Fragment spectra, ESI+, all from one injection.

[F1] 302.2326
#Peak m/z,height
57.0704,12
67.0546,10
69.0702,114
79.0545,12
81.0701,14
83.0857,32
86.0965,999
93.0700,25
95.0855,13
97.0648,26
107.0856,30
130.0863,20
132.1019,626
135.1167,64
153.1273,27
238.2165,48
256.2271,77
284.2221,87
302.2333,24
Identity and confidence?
Likely formula C16H31NO4 ([M+H]+, ion C16H32NO4+). Confidence 0.99. Retention 5.3 min.
Peak formulas, by exact mass: 302.2333 = C16H32NO4+ (precursor); 284.2221 = C16H30NO3+; 256.2271 = C15H30NO2+; 238.2165 = C15H28NO+; 135.1167 = C10H15+; 132.1019 = C6H14NO2+; 86.0965 = C5H12N+; 69.0702 = C5H9+

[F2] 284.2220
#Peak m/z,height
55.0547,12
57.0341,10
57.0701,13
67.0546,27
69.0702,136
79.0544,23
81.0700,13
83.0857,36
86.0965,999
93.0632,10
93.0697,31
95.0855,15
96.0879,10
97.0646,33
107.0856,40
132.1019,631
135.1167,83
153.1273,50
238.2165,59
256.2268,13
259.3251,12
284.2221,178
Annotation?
Likely formula C16H29NO3 ([M+H]+, ion C16H30NO3+). Confidence 0.72. Retention 5.3 min.
Peak formulas, by exact mass: 284.2221 = C16H30NO3+ (precursor); 238.2165 = C15H28NO+; 153.1273 = C10H17O+; 135.1167 = C10H15+; 132.1019 = C6H14NO2+; 86.0965 = C5H12N+; 69.0702 = C5H9+

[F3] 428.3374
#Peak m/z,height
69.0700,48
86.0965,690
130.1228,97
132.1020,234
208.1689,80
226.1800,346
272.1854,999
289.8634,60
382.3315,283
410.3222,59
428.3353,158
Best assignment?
Composition C24H46NO5+; not identified further. Confidence 0.93. Retention 5.4 min.
Peak formulas, by exact mass: 428.3353 = C24H46NO5+ (precursor); 382.3315 = C23H44NO3+; 272.1854 = C14H26NO4+; 226.1800 = C13H24NO2+; 208.1689 = C13H22NO+; 132.1020 = C6H14NO2+; 130.1228 = C7H16NO+; 86.0965 = C5H12N+; 69.0700 = C5H9+

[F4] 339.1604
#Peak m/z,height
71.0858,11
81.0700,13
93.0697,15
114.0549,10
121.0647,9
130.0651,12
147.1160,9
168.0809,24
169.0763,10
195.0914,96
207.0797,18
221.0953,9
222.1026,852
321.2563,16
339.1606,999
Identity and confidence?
Likely formula C22H18N4 ([M+H]+, ion C22H19N4+). Class: Indoles and derivatives. Confidence 0.96. Retention 5.4 min.
Peak formulas, by exact mass: 339.1606 = C22H19N4+ (precursor); 222.1026 = C14H12N3+; 195.0914 = C13H11N2+
Candidates for C22H18N4 [M+H]+, with the chance of each: 2,5-bis(3-indolylmethyl)pyrazine, c1ccc2c(Cc3cnc(Cc4c[nH]c5ccccc45)cn3)c[nH]c2c1 (0.45); something else (0.55)

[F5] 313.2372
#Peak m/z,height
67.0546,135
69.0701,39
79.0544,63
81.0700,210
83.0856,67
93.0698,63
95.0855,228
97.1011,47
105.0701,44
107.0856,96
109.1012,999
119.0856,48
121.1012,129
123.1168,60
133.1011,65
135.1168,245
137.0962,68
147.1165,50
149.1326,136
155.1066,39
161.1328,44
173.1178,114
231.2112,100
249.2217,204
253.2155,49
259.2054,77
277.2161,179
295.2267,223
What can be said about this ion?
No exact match. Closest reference: a known compound, O=C(O)CCCCCCCCCCC(=O)CCCCC(=O)O ([M+H]+ 315.2166), shifted by -1.9793 (+CH2 -O). Likely C18H32O4, observed as [M+H]+. The formula is firmer than the structure. Retention 5.4 min.
Peak formulas, by exact mass: 295.2267 = C18H31O3+; 277.2161 = C18H29O2+; 259.2054 = C18H27O+; 249.2217 = C17H29O+; 231.2112 = C17H27+; 161.1328 = C12H17+; 155.1066 = C9H15O2+; 149.1326 = C11H17+; 147.1165 = C11H15+; 137.0962 = C9H13O+; 135.1168 = C10H15+; 133.1011 = C10H13+; 123.1168 = C9H15+; 119.0856 = C9H11+; 109.1012 = C8H13+; 107.0856 = C8H11+; 105.0701 = C8H9+; 97.1011 = C7H13+; 95.0855 = C7H11+; 93.0698 = C7H9+; 83.0856 = C6H11+; 81.0700 = C6H9+; 79.0544 = C6H7+; 69.0701 = C5H9+; 67.0546 = C5H7+

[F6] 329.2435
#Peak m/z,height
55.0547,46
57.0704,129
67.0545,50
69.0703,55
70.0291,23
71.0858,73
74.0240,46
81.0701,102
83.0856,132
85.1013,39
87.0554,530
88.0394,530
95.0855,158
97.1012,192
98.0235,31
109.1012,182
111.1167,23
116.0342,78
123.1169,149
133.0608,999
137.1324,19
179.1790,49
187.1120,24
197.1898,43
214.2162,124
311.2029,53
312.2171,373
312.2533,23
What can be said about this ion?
Likely formula C17H32N2O4 ([M+H]+, ion C17H33N2O4+). Confidence 0.99. Retention 5.6 min.
Peak formulas, by exact mass: 312.2171 = C17H30NO4+; 214.2162 = C13H28NO+; 197.1898 = C13H25O+; 179.1790 = C13H23+; 133.0608 = C4H9N2O3+; 123.1169 = C9H15+; 116.0342 = C4H6NO3+; 109.1012 = C8H13+; 97.1012 = C7H13+; 95.0855 = C7H11+; 88.0394 = C3H6NO2+; 87.0554 = C3H7N2O+; 83.0856 = C6H11+; 81.0701 = C6H9+; 74.0240 = C2H4NO2+; 71.0858 = C5H11+; 69.0703 = C5H9+; 67.0545 = C5H7+; 57.0704 = C4H9+; 55.0547 = C4H7+

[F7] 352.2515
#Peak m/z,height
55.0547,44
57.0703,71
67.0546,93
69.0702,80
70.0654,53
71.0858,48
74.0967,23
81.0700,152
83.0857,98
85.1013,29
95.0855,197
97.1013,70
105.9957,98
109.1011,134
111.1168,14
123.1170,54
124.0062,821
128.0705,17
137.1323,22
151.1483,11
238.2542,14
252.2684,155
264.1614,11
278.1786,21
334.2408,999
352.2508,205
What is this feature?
Likely formula C17H37NO4S ([M+H]+, ion C17H38NO4S+). Confidence 0.98. Retention 5.7 min.
Peak formulas, by exact mass: 352.2508 = C17H38NO4S+ (precursor); 334.2408 = C17H36NO3S+; 252.2684 = C17H34N+; 124.0062 = C2H6NO3S+; 123.1170 = C9H15+; 109.1011 = C8H13+; 105.9957 = C2H4NO2S+; 97.1013 = C7H13+; 95.0855 = C7H11+; 83.0857 = C6H11+; 81.0700 = C6H9+; 71.0858 = C5H11+; 70.0654 = C4H8N+; 69.0702 = C5H9+; 67.0546 = C5H7+; 57.0703 = C4H9+; 55.0547 = C4H7+
Candidates for C17H37NO4S [M+H]+, with the chance of each: Capnine, CC(C)CCCCCCCCCCCC(O)C(N)CS(=O)(=O)O (0.30); CCCCCCCCCCCCCCC(O)C(N)CS(=O)(=O)O (in silico) (0.08); something else (0.62)

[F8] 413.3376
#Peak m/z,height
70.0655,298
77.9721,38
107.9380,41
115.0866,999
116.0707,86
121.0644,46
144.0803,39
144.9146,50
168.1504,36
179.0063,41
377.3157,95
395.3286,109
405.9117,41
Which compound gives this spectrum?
Likely formula C23H44N2O4 ([M+H]+, ion C23H45N2O4+). Confidence 0.95. Retention 5.7 min.
Peak formulas, by exact mass: 377.3157 = C23H41N2O2+; 121.0644 = C8H9O+; 116.0707 = C5H10NO2+; 115.0866 = C5H11N2O+; 70.0655 = C4H8N+

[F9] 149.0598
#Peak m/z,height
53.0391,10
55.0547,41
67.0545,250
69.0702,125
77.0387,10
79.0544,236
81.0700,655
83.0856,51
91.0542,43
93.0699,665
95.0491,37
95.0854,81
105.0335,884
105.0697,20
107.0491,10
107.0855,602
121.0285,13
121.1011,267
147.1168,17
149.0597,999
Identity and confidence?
Composition C9H9O2+; not identified further. Confidence 1.00. Retention 5.7 min.
Peak formulas, by exact mass: 149.0597 = C9H9O2+ (precursor); 105.0335 = C7H5O+; 95.0491 = C6H7O+; 93.0699 = C7H9+; 91.0542 = C7H7+; 79.0544 = C6H7+; 67.0545 = C5H7+

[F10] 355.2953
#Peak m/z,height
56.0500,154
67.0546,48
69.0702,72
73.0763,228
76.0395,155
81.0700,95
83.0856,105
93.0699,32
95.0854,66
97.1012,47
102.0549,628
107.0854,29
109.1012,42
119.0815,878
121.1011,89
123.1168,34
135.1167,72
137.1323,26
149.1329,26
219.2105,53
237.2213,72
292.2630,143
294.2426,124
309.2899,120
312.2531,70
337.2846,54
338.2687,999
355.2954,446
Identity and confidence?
Level 3: related to the [M+H-H2O]+ ion of 3-hydroxyhexadecanoyl threonine, CCCCCCCCCCCCCC(O)CC(=O)NC(C(=O)O)C(C)O, with +HN -O (-0.9840 Da). Ion formula C20H39N2O3+. Reads as O replaced by NH (such as acid to amide). The formula is firmer than the structure. Retention 5.7 min.
Peak formulas, by exact mass: 355.2954 = C20H39N2O3+ (precursor); 338.2687 = C20H36NO3+; 337.2846 = C20H37N2O2+; 309.2899 = C19H37N2O+; 292.2630 = C19H34NO+; 237.2213 = C16H29O+; 219.2105 = C16H27+; 149.1329 = C11H17+; 137.1323 = C10H17+; 135.1167 = C10H15+; 123.1168 = C9H15+; 119.0815 = C4H11N2O2+; 109.1012 = C8H13+; 107.0854 = C8H11+; 102.0549 = C4H8NO2+; 97.1012 = C7H13+; 95.0854 = C7H11+; 93.0699 = C7H9+; 83.0856 = C6H11+; 81.0700 = C6H9+; 73.0763 = C3H9N2+; 69.0702 = C5H9+; 67.0546 = C5H7+; 56.0500 = C3H6N+

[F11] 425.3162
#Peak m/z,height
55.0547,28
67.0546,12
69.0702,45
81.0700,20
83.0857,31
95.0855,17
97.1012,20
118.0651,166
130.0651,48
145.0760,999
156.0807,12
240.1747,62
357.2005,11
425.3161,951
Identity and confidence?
Composition C27H41N2O2+; not identified further. Confidence 0.95. Retention 5.8 min.
Peak formulas, by exact mass: 425.3161 = C27H41N2O2+ (precursor); 240.1747 = C17H22N+; 145.0760 = C9H9N2+; 130.0651 = C9H8N+; 118.0651 = C8H8N+; 69.0702 = C5H9+

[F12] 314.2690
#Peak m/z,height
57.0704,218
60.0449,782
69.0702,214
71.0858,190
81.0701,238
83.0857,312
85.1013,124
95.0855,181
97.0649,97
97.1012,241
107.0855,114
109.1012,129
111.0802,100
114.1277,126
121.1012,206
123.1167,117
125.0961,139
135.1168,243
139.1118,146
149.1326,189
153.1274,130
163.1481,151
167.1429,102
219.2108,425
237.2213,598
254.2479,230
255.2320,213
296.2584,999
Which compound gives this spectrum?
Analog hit: 3-hydroxyhexadecanoyl glycine | CCCCCCCCCCCCCC(O)CC(=O)NCC(=O)O | [M+H]+ | delta -15.9949 | -O. So [M+H]+ of C18H35NO3. Suggests one oxygen fewer (a deoxy form). The formula is firmer than the structure. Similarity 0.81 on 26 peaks. Retention 5.8 min.
Peak formulas, by exact mass: 296.2584 = C18H34NO2+; 237.2213 = C16H29O+; 219.2108 = C16H27+; 163.1481 = C12H19+; 149.1326 = C11H17+; 135.1168 = C10H15+; 123.1167 = C9H15+; 111.0802 = C7H11O+; 109.1012 = C8H13+; 107.0855 = C8H11+; 97.1012 = C7H13+; 97.0649 = C6H9O+; 95.0855 = C7H11+; 85.1013 = C6H13+; 83.0857 = C6H11+; 81.0701 = C6H9+; 71.0858 = C5H11+; 69.0702 = C5H9+; 60.0449 = C2H6NO+; 57.0704 = C4H9+

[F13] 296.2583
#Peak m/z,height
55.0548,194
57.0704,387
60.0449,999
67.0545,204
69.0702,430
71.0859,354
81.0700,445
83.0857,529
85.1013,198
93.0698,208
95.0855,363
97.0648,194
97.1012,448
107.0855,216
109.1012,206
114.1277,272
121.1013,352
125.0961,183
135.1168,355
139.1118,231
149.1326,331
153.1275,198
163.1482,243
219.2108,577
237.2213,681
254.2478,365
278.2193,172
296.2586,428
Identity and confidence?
Level 3: related to the [M+H-H2O]+ ion of 3-hydroxyhexadecanoyl glycine, CCCCCCCCCCCCCC(O)CC(=O)NCC(=O)O, with -O (-15.9949 Da). That gives C18H34NO2+. The scaffold is a hypothesis. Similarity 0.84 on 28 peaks. Co-elutes with F12, which gives this ion as a fragment: possibly formed in the source. Retention 5.9 min.
Peak formulas, by exact mass: 296.2586 = C18H34NO2+ (precursor); 237.2213 = C16H29O+; 219.2108 = C16H27+; 163.1482 = C12H19+; 149.1326 = C11H17+; 139.1118 = C9H15O+; 135.1168 = C10H15+; 125.0961 = C8H13O+; 109.1012 = C8H13+; 107.0855 = C8H11+; 97.1012 = C7H13+; 97.0648 = C6H9O+; 95.0855 = C7H11+; 93.0698 = C7H9+; 85.1013 = C6H13+; 83.0857 = C6H11+; 81.0700 = C6H9+; 71.0859 = C5H11+; 69.0702 = C5H9+; 67.0545 = C5H7+; 60.0449 = C2H6NO+; 57.0704 = C4H9+; 55.0548 = C4H7+

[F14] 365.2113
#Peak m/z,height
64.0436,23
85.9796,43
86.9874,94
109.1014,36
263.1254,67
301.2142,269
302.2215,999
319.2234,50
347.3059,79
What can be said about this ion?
Unknown. Retention 6.0 min.

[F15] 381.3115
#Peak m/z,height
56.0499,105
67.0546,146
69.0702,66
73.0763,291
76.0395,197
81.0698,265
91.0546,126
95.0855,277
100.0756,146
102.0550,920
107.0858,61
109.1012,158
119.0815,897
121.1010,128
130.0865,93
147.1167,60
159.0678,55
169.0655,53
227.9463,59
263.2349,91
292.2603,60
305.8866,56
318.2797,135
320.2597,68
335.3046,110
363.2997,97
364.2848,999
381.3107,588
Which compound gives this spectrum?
Likely formula C22H40N2O3 ([M+H]+, ion C22H41N2O3+). Confidence 0.87. Retention 6.0 min.
Peak formulas, by exact mass: 381.3107 = C22H41N2O3+ (precursor); 364.2848 = C22H38NO3+; 363.2997 = C22H39N2O2+; 318.2797 = C21H36NO+; 169.0655 = C12H9O+; 147.1167 = C11H15+; 130.0865 = C6H12NO2+; 119.0815 = C4H11N2O2+; 109.1012 = C8H13+; 107.0858 = C8H11+; 102.0550 = C4H8NO2+; 100.0756 = C5H10NO+; 95.0855 = C7H11+; 91.0546 = C7H7+; 81.0698 = C6H9+; 76.0395 = C2H6NO2+; 73.0763 = C3H9N2+; 69.0702 = C5H9+; 67.0546 = C5H7+; 56.0499 = C3H6N+
Candidates for C22H40N2O3 [M+H]+, with the chance of each: CCCCCC=CCC=CCCCCCCCC(=O)NC(CCN)C(=O)O (in silico) (0.17); something else (0.83)

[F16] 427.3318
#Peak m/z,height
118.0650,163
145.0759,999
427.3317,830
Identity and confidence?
Composition C27H43N2O2+; not identified further. Confidence 0.97. Retention 6.1 min.
Peak formulas, by exact mass: 427.3317 = C27H43N2O2+ (precursor); 145.0759 = C9H9N2+; 118.0650 = C8H8N+

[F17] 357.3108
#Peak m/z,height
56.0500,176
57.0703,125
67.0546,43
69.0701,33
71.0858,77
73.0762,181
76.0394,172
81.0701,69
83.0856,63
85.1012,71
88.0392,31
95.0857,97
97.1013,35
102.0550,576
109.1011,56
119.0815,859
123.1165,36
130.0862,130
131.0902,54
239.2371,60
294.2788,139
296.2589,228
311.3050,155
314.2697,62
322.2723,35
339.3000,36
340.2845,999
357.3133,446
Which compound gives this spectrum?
Composition C20H41N2O3+; not identified further. Confidence 1.00. Retention 6.2 min.
Peak formulas, by exact mass: 357.3133 = C20H41N2O3+ (precursor); 340.2845 = C20H38NO3+; 314.2697 = C18H36NO3+; 311.3050 = C19H39N2O+; 296.2589 = C18H34NO2+; 294.2788 = C19H36NO+; 239.2371 = C16H31O+; 130.0862 = C6H12NO2+; 119.0815 = C4H11N2O2+; 109.1011 = C8H13+; 102.0550 = C4H8NO2+; 95.0857 = C7H11+; 85.1012 = C6H13+; 83.0856 = C6H11+; 81.0701 = C6H9+; 76.0394 = C2H6NO2+; 73.0762 = C3H9N2+; 71.0858 = C5H11+; 67.0546 = C5H7+; 57.0703 = C4H9+; 56.0500 = C3H6N+

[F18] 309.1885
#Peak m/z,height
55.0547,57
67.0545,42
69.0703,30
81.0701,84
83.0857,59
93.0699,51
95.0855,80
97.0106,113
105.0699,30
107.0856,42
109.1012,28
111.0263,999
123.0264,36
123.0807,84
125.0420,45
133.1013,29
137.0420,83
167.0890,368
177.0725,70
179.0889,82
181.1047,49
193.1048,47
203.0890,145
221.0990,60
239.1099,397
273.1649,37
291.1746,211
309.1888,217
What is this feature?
Ion formula probably C18H29O2S+. Confidence 0.69. Retention 6.4 min.
Peak formulas, by exact mass: 309.1888 = C18H29O2S+ (precursor); 239.1099 = C13H19O2S+; 221.0990 = C13H17OS+; 193.1048 = C12H17S+; 181.1047 = C11H17S+; 179.0889 = C11H15S+; 177.0725 = C11H13S+; 167.0890 = C10H15S+; 137.0420 = C8H9S+; 125.0420 = C7H9S+; 123.0807 = C8H11O+; 111.0263 = C6H7S+; 107.0856 = C8H11+; 97.0106 = C5H5S+; 95.0855 = C7H11+; 93.0699 = C7H9+; 83.0857 = C6H11+; 81.0701 = C6H9+; 67.0545 = C5H7+; 55.0547 = C4H7+

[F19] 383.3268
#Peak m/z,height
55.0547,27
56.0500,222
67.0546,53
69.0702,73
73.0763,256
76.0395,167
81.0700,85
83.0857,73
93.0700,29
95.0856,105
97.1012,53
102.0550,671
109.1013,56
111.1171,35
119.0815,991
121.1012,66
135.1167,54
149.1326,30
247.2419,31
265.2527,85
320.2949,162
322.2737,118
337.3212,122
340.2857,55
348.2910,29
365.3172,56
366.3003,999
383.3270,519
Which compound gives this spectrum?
Composition C22H43N2O3+; not identified further. Confidence 1.00. Retention 6.4 min.
Peak formulas, by exact mass: 383.3270 = C22H43N2O3+ (precursor); 366.3003 = C22H40NO3+; 365.3172 = C22H41N2O2+; 340.2857 = C20H38NO3+; 337.3212 = C21H41N2O+; 322.2737 = C20H36NO2+; 320.2949 = C21H38NO+; 265.2527 = C18H33O+; 135.1167 = C10H15+; 119.0815 = C4H11N2O2+; 109.1013 = C8H13+; 102.0550 = C4H8NO2+; 97.1012 = C7H13+; 95.0856 = C7H11+; 83.0857 = C6H11+; 81.0700 = C6H9+; 76.0395 = C2H6NO2+; 73.0763 = C3H9N2+; 69.0702 = C5H9+; 67.0546 = C5H7+; 56.0500 = C3H6N+

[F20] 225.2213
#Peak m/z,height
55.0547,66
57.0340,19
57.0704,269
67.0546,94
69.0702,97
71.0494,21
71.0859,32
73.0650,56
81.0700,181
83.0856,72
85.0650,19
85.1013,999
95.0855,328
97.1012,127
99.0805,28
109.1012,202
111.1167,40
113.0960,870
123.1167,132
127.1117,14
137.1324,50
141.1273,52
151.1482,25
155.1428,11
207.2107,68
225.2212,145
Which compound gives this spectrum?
Composition C15H29O+; not identified further. Confidence 0.99. Retention 6.5 min.
Peak formulas, by exact mass: 225.2212 = C15H29O+ (precursor); 207.2107 = C15H27+; 141.1273 = C9H17O+; 137.1324 = C10H17+; 123.1167 = C9H15+; 113.0960 = C7H13O+; 109.1012 = C8H13+; 97.1012 = C7H13+; 95.0855 = C7H11+; 85.1013 = C6H13+; 83.0856 = C6H11+; 81.0700 = C6H9+; 73.0650 = C4H9O+; 69.0702 = C5H9+; 67.0546 = C5H7+; 57.0704 = C4H9+; 55.0547 = C4H7+

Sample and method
Source given for the study: environmental samples
Mass spectrometer: Q Exactive
Method: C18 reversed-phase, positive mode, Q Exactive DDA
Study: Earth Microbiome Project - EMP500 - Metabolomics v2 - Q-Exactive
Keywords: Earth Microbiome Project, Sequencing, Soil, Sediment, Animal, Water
